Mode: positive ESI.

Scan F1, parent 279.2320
79.0549|1741 [C6H7+] 81.0706|8993 [C6H9+] 83.0862|1643 [C6H11+] 85.0654|480 [C5H9O+] 91.0548|895 [C7H7+]
93.0704|2243 [C7H9+] 95.0861|9999 [C7H11+] 97.0653|1285 [C6H9O+] 97.1017|1099 [C7H13+] 99.0809|607 [C6H11O+]
105.0703|859 [C8H9+] 107.0859|1936 [C8H11+] 109.1016|4917 [C8H13+] 111.0809|629 [C7H11O+] 119.0858|1045 [C9H11+]
121.1015|3610 [C9H13+] 123.1171|2536 [C9H15+] 131.0857|890 [C10H11+] 133.1013|1286 [C10H13+] 135.1170|2505 [C10H15+]
137.1326|1288 [C10H17+] 145.1012|728 [C11H13+] 147.1169|1683 [C11H15+] 149.0961|619 [C10H13O+] 149.1326|1136 [C11H17+]
159.1170|535 161.1325|1638 [C12H17+] 163.1481|595 [C12H19+] 165.1274|720 [C11H17O+] 173.1324|683
179.1431|691 [C12H19O+] 187.1484|491 219.0571|705 243.2108|1334 [C18H27+ (2 H2O lost)] 261.2213|2617 [C18H29O+ (H2O lost)]
279.2319|8105 [C18H31O2+ precursor]
Call: Composition C18H31O2+; not identified further. (p = 1.00). Eluted at 8.4 min.

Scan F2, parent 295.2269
79.0549|2236 [C6H7+] 81.0706|4506 [C6H9+] 83.0862|2685 [C6H11+] 85.0654|871 [C5H9O+] 91.0548|1328 [C7H7+]
93.0705|3640 [C7H9+] 95.0497|976 [C6H7O+] 95.0861|3496 [C7H11+] 97.0654|848 [C6H9O+] 97.1017|3276 [C7H13+]
99.0810|3310 [C6H11O+] 105.0704|1683 [C8H9+] 107.0860|3383 [C8H11+] 109.1016|3352 [C8H13+] 111.0809|1128 [C7H11O+]
119.0859|1772 [C9H11+] 121.1015|2695 [C9H13+] 123.1171|962 [C9H15+] 125.0964|3115 [C8H13O+] 133.1013|1872 [C10H13+]
135.1170|2405 [C10H15+] 137.0962|939 [C9H13O+] 139.1119|920 [C9H15O+] 141.1274|859 [C9H17O+] 145.1013|1089 [C11H13+]
147.1170|1697 [C11H15+] 149.1326|1374 [C11H17+] 151.1119|2063 [C10H15O+] 161.1326|1678 [C12H17+] 163.1118|1590 [C11H15O+]
165.1275|1092 [C11H17O+] 179.1432|1052 [C12H19O+] 189.1123|1373 259.2056|1416 [C18H27O+ (2 H2O lost)] 277.2163|9999 [C18H29O2+ (H2O lost)]
295.2268|9867 [C18H31O3+ precursor]
Call: Composition C18H31O3+; not identified further. (p = 1.00). Eluted at 8.4 min.

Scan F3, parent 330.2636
79.0549|3300 [C6H7+] 81.0341|1192 [C5H5O+] 81.0705|9999 [C6H9+] 83.0498|1684 [C5H7O+] 83.0862|3676 [C6H11+]
91.0548|2256 [C7H7+] 93.0705|6557 [C7H9+] 95.0497|1772 [C6H7O+] 95.0861|6269 [C7H11+] 97.0653|1553 [C6H9O+]
97.1017|2671 [C7H13+] 105.0703|2334 [C8H9+] 107.0860|4152 [C8H11+] 109.1016|8559 [C8H13+] 111.0808|1832 [C7H11O+]
119.0859|3484 [C9H11+] 121.1015|3894 [C9H13+] 123.1171|3093 [C9H15+] 125.0964|2561 [C8H13O+] 133.1013|2739 [C10H13+]
135.1170|2881 [C10H15+] 137.0963|2064 [C9H13O+] 139.1119|4641 [C9H15O+] 147.1169|2496 [C11H15+] 149.1326|2116 [C11H17+]
151.1120|1163 [C10H15O+] 155.1067|4282 [C9H15O2+] 161.1327|2446 [C12H17+] 165.1277|1322 [C11H17O+] 173.1175|9159 [C9H17O3+]
189.1121|1186 [C9H17O4+] 193.1226|2333 211.1328|2257 259.2058|1398 [C18H27O+ (H9NO3 lost)] 277.2162|9750 [C18H29O2+ (2 H2O + NH3 lost)]
295.2268|5366 [C18H31O3+ (H2O + NH3 lost)]
Call: C18H36NO4+; most likely C18H32O4 as [M+NH4]+. No structure assigned. (p = 0.96). Eluted at 8.4 min.

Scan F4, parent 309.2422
79.0549|1760 [C6H7+] 81.0706|3288 [C6H9+] 83.0863|1432 [C6H11+] 85.0656|957 [C5H9O+] 91.0548|948 [C7H7+]
93.0705|3083 [C7H9+] 95.0861|3220 [C7H11+] 97.1017|1487 [C7H13+] 99.0810|2663 [C6H11O+] 105.0704|1426 [C8H9+]
107.0860|3091 [C8H11+] 109.1017|2849 [C8H13+] 111.0810|1061 [C7H11O+] 119.0859|1496 [C9H11+] 121.1015|2466 [C9H13+]
123.1171|925 [C9H15+] 125.0965|1852 [C8H13O+] 133.1014|1752 [C10H13+] 135.1170|2654 [C10H15+] 137.0962|1088 [C9H13O+]
145.1013|1061 [C11H13+] 147.1170|1782 [C11H15+] 149.1326|1617 [C11H17+] 151.1119|1755 [C10H15O+] 161.1327|1811 [C12H17+]
163.1118|1185 [C11H15O+] 165.1273|980 [C11H17O+] 193.1225|1495 [C12H17O2+] 203.1280|968 241.1952|1019 [C18H25+ (CH8O3 lost)]
259.2057|1870 [C18H27O+ (CH6O2 lost)] 273.1852|1180 277.2163|9999 [C18H29O2+ (CH4O lost)] 291.1955|2462 291.2316|1477 [C19H31O2+ (H2O lost)]
309.2423|2495 [C19H33O3+ precursor]
Call: Composition C19H33O3+; not identified further. (p = 1.00). Eluted at 8.4 min.

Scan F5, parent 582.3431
146.0602|9999 [C9H8NO+] 174.0551|4699 [C10H8NO2+] 192.0656|6708 [C10H10NO3+] 355.2633|698 [C24H35O2+]
Call: C34H48NO7+; most likely C34H47NO7 as [M+H]+. No structure assigned. Class: Steroids and steroid derivatives. (p = 0.97). Eluted at 8.4 min.
Chance of each structure for C34H47NO7 [M+H]+: 17% CC(CCC(=O)O)C1CCC2C3C(O)CC4CC(OC(=O)CC5C(=O)Nc6ccccc65)CCC4(C)C3CC(O)C12C (in silico); 83% none of these

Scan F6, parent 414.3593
81.0706|801 [C6H9+] 83.0861|243 88.1127|869 [C5H14N+] 89.0426|265 93.0705|387
95.0862|822 [C7H11+] 97.1016|269 107.0862|311 109.1016|518 [C8H13+] 114.1281|1056 [C7H16N+]
121.1015|330 126.1279|338 130.1230|478 [C7H16NO+] 133.1015|314 135.1168|250
140.1439|276 144.1384|267 173.1181|351 182.1906|443 [C12H24N+] 184.1337|425 [C10H18NO2+]
196.2061|1158 [C13H26N+] 198.1495|283 200.2011|8144 [C12H26NO+] 214.2169|1329 [C13H28NO+] 228.2326|1136 [C14H30NO+]
254.2119|1661 [C15H28NO2+] 268.2273|629 [C16H30NO2+] 277.2169|349 282.2425|657 [C17H32NO2+] 286.2378|9999 [C16H32NO3+]
300.2532|856 [C17H34NO3+] 366.2994|408 [C22H40NO3+ (C2H8O lost)] 378.2972|337 396.3061|740 396.3486|9203 [C24H46NO3+ (H2O lost)]
414.3582|4021 [C24H48NO4+ precursor]
Call: Formula only (level 4): ion C24H48NO4+; adduct uncertain. Eluted at 8.5 min.

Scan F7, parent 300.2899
79.0549|1029 [C6H7+] 81.0706|1809 [C6H9+] 83.0862|879 [C6H11+] 93.0705|1400 [C7H9+] 95.0861|2101 [C7H11+]
97.0654|225 97.1017|574 [C7H13+] 100.0762|265 107.0860|943 [C8H11+] 109.1016|1356 [C8H13+]
114.0919|310 121.1015|1987 [C9H13+] 123.1171|343 135.1170|1005 [C10H15+] 149.1326|257
247.2424|267 252.2685|272 264.2687|1011 [C18H34N+ (2 H2O lost)] 282.2793|9999 [C18H36NO+ (H2O lost)] 300.2899|5004 [C18H38NO2+ precursor]
Call: Composition C18H38NO2+; not identified further. (p = 1.00). Eluted at 8.5 min.

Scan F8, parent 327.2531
79.0549|675 [C6H7+] 81.0705|1307 [C6H9+] 83.0862|676 [C6H11+] 85.0654|398 91.0548|395
93.0704|1092 [C7H9+] 95.0861|1063 [C7H11+] 97.1017|790 [C7H13+] 99.0809|2326 [C6H11O+] 105.0703|440 [C8H9+]
107.0860|1177 [C8H11+] 109.1016|1226 [C8H13+] 111.0808|437 [C7H11O+] 119.0858|499 [C9H11+] 121.1014|783 [C9H13+]
125.0963|780 [C8H13O+] 127.1120|759 [C8H15O+] 133.1013|735 [C10H13+] 135.1170|1235 [C10H15+] 141.1275|4138 [C9H17O+]
145.1013|629 [C11H13+] 147.1170|425 [C11H15+] 149.1325|473 [C11H17+] 151.1118|691 [C10H15O+] 153.1274|659 [C10H17O+]
161.1326|915 [C12H17+] 163.1118|1181 [C11H15O+] 165.1274|432 [C11H17O+] 169.1224|1991 [C10H17O2+] 179.1431|608 [C12H19O+]
231.2108|387 241.1949|438 [C18H25+ (CH10O4 lost)] 259.2057|878 [C18H27O+ (CH8O3 lost)] 277.2162|5781 [C18H29O2+ (CH6O2 lost)] 295.2268|9999 [C18H31O3+ (CH4O lost)]
309.2419|500 [C19H33O3+ (H2O lost)]
Call: C19H35O4+; most likely C19H34O4 as [M+H]+. No structure assigned. Class: Fatty Acyls. (p = 0.99). Eluted at 8.5 min.
Chance of each structure for C19H34O4 [M+H]+: 9% CCCCCC(=O)CCCC(=O)CCCCCCCC(=O)OC (in silico); 7% methyl 9,12-dioxooctadecanoate, CCCCCCC(=O)CCC(=O)CCCCCCCC(=O)OC; 84% none of these

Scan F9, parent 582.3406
146.0602|9999 [C9H8NO+] 162.0551|1909 [C9H8NO2+] 174.0552|4982 [C10H8NO2+] 190.0501|665 [C10H8NO3+] 192.0657|7568 [C10H10NO3+]
208.0607|1044 [C10H10NO4+] 355.2636|610 [C24H35O2+]
Call: C34H48NO7+; most likely C34H47NO7 as [M+H]+. No structure assigned. Class: Steroids and steroid derivatives. (p = 0.95). Eluted at 8.5 min.
Chance of each structure for C34H47NO7 [M+H]+: 17% CC(CCC(=O)O)C1CCC2C3C(O)CC4CC(OC(=O)CC5C(=O)Nc6ccccc65)CCC4(C)C3CC(O)C12C (in silico); 83% none of these

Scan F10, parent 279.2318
79.0549|1657 [C6H7+] 81.0706|9103 [C6H9+] 83.0862|1006 [C6H11+] 85.0653|482 [C5H9O+] 91.0548|1013 [C7H7+]
93.0705|2878 [C7H9+] 95.0861|9093 [C7H11+] 97.0653|869 [C6H9O+] 97.1017|939 [C7H13+] 99.0811|1736 [C6H11O+]
105.0706|967 [C8H9+] 107.0860|1902 [C8H11+] 109.1016|4480 [C8H13+] 119.0859|1112 [C9H11+] 121.1015|3139 [C9H13+]
123.1171|2725 [C9H15+] 131.0856|991 [C10H11+] 133.1013|1179 [C10H13+] 135.0806|497 [C9H11O+] 135.1171|2112 [C10H15+]
137.1328|1493 [C10H17+] 145.1015|931 [C11H13+] 147.1170|2038 [C11H15+] 149.0961|926 [C10H13O+] 149.1328|934 [C11H17+]
151.1484|518 [C11H19+] 159.1172|902 161.1324|946 [C12H17+] 163.1114|734 [C11H15O+] 163.1485|681 [C12H19+]
165.1277|642 [C11H17O+] 173.1328|1157 219.0571|2403 243.2108|1071 [C18H27+ (2 H2O lost)] 261.2214|3032 [C18H29O+ (H2O lost)]
279.2317|9999 [C18H31O2+ precursor]
Call: Composition C18H31O2+; not identified further. Class: Fatty Acyls. (p = 1.00). Eluted at 8.5 min.

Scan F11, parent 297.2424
79.0549|1092 [C6H7+] 81.0706|5161 [C6H9+] 83.0862|770 [C6H11+] 85.0655|496 [C5H9O+] 91.0548|637 [C7H7+]
93.0705|2080 [C7H9+] 95.0861|4499 [C7H11+] 97.0653|784 [C6H9O+] 97.1017|1132 [C7H13+] 99.0810|3278 [C6H11O+]
105.0703|621 [C8H9+] 107.0860|1385 [C8H11+] 109.1016|2420 [C8H13+] 111.1172|541 [C8H15+] 119.0858|614 [C9H11+]
121.1015|3303 [C9H13+] 123.1171|1687 [C9H15+] 131.0856|712 [C10H11+] 133.1013|722 [C10H13+] 135.1169|1284 [C10H15+]
137.1326|759 [C10H17+] 139.1119|2106 [C9H15O+] 145.1012|627 [C11H13+] 147.1169|2722 [C11H15+] 149.1326|776 [C11H17+]
161.1327|574 [C12H17+] 163.1119|512 [C11H15O+] 163.1481|672 [C12H19+] 165.1276|1083 [C11H17O+] 173.1326|715
184.0759|558 203.1277|526 243.2110|1383 [C18H27+ (3 H2O lost)] 261.2213|3442 [C18H29O+ (2 H2O lost)] 279.2319|9999 [C18H31O2+ (H2O lost)]
297.2424|1235 [C18H33O3+ precursor]
Call: Composition C18H33O3+; not identified further. (p = 1.00). Eluted at 8.5 min.

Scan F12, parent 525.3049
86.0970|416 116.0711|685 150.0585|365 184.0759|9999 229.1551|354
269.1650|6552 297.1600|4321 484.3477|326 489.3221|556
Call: Not annotated. Eluted at 8.5 min.

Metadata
Organism: Mus musculus
Instrument: Q Exactive
Study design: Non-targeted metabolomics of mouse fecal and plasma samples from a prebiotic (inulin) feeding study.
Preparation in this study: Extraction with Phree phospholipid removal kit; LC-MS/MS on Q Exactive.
Extract: Phree phospholipid removal kit
Treatment: inulin prebiotic
Material: feces
Dataset: Plasma and Fecal Samples
